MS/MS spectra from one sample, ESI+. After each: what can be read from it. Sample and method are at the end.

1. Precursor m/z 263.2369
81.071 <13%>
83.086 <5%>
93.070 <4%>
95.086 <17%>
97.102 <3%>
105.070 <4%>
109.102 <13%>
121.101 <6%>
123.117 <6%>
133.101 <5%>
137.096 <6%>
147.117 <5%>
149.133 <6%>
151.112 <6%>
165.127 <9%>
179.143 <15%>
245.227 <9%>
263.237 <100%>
Assigned ions: 245.227 C18H29+, 179.143 C12H19O+, 165.127 C11H17O+, 109.102 C8H13+, 95.086 C7H11+, 81.071 C6H9+. Composition C18H31O+; not identified further. Confidence 1.00. RT = 11.3 min

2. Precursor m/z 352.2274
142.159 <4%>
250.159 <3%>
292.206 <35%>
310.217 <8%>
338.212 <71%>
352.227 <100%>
Likely formula C23H29NO2 ([M+H]+, ion C23H30NO2+). Confidence 0.78. RT = 11.3 min

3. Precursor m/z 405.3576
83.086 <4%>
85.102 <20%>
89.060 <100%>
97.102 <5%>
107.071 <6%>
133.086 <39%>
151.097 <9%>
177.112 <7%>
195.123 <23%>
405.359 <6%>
Main product ions: 195.123 C8H19O5+, 151.097 C6H15O4+, 85.102 C6H13+. Composition C23H49O5+; not identified further. Confidence 1.00. RT = 11.6 min

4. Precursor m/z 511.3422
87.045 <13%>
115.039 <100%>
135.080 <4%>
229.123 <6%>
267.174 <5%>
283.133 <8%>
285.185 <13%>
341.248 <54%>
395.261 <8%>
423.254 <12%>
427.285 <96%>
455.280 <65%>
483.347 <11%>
Peaks explained: 455.280 C28H39O5+, 427.285 C27H39O4+, 115.039 C5H7O3+. Composition C32H47O5+; not identified further. Confidence 0.93. RT = 11.7 min

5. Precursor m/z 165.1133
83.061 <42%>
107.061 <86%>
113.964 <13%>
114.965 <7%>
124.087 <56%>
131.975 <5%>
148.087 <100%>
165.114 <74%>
Peaks explained: 148.087 C8H10N3+, 124.087 C6H10N3+, 107.061 C6H7N2+, 83.061 C4H7N2+. Composition C8H13N4+; not identified further. Confidence 1.00. RT = 13.1 min

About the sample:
Source given for the study: environmental samples
MS platform: Q Exactive
Material: seawater dissolved organic matter
Setting: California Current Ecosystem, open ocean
Extract: solid-phase extraction, PPL cartridge
Study: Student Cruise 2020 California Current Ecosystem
Keywords: DOM, Ocean, CCE
